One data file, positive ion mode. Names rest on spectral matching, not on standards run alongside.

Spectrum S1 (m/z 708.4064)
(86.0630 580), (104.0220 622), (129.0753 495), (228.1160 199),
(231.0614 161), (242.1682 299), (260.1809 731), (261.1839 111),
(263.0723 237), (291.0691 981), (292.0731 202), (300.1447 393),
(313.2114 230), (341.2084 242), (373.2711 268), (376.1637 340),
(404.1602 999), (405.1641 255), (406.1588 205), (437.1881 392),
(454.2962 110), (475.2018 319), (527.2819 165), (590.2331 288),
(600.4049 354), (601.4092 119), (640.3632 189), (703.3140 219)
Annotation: Formula C41H50FN7O3 ([M+H]+), rings plus double bonds: 20. No structure assigned. RT 4.5 min.
Fragment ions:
  228.1160 C12H17FO3+•
  231.0614 C17H8F+
  260.1809 C17H23FN+
  263.0723 C15H8FN4+
  291.0691 C18H10FNO2+•
  300.1447 C15H18N5O2+
  313.2114 C14H27N5O3+•
  376.1637 C20H20N6O2+•
  404.1602 C21H20N6O3+•
  437.1881 C26H22FN6+
  475.2018 C31H27N2O3+
  600.4049 C40H50N5+
  640.3632 C41H46N5O2+ (loss of H5FN2O)

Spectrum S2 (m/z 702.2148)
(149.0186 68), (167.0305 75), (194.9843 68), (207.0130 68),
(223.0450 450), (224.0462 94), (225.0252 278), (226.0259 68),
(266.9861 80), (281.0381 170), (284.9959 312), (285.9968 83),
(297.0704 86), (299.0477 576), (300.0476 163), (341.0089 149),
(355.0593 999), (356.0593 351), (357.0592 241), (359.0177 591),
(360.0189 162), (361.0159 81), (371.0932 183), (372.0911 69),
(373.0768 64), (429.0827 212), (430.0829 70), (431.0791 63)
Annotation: Ion C30H35F3N3O13+; neutral C30H34F3N3O13, RDBE 14; structure open. RT 6.9 min.
Fragment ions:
  149.0186 C3H5N2O5+
  194.9843 C4HF2N2O5+
  207.0130 C6H7O8+
  223.0450 C7H11O8+
  266.9861 C7H2F3N2O6+
  372.0911 C13H17F3NO8+

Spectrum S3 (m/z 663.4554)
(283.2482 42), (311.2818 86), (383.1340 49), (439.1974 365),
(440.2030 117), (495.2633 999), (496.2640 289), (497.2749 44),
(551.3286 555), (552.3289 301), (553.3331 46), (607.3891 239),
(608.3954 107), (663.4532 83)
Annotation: Neutral formula C42H63O4P ([M+H]+); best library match Tris(2,4-di-tert-butylphenyl)phosphate, SMILES CC(C)(C)c1ccc(OP(=O)(Oc2ccc(C(C)(C)C)cc2C(C)(C)C)Oc2ccc(C(C)(C)C)cc2C(C)(C)C)c(C(C)(C)C)c1. Compound class: Organic phosphoric acids and derivatives. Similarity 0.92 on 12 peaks. RT 7.3 min.
Fragment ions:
  551.3286 C34H48O4P+
  607.3891 C38H56O4P+ (loss of C4H8)
  663.4532 precursor

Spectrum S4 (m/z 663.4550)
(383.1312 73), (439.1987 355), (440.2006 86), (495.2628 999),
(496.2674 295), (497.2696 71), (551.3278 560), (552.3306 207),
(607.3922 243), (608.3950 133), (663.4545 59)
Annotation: Tris(2,4-di-tert-butylphenyl)phosphate, C42H63O4P, [M+H]+, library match (level 2). SMILES CC(C)(C)c1ccc(OP(=O)(Oc2ccc(C(C)(C)C)cc2C(C)(C)C)Oc2ccc(C(C)(C)C)cc2C(C)(C)C)c(C(C)(C)C)c1. Compound class: Organic acids and derivatives / Organic phosphoric acids and derivatives. RT 8.3 min.
Fragment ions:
  551.3278 C34H48O4P+
  607.3922 C38H56O4P+ (loss of C4H8)
  663.4545 precursor

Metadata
Organism listed for the study: Skin microbe isolates
MS platform: impact HD
Preparation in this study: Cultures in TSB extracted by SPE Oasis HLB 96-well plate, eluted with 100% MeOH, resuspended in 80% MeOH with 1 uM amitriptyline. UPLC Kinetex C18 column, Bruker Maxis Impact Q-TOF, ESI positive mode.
Run details: medium: TSB; extract: SPE HLB, 100% MeOH elution; setting: human skin isolate; material: culture extract of skin isolate
Data set: Human Skin Microbiome Isolates
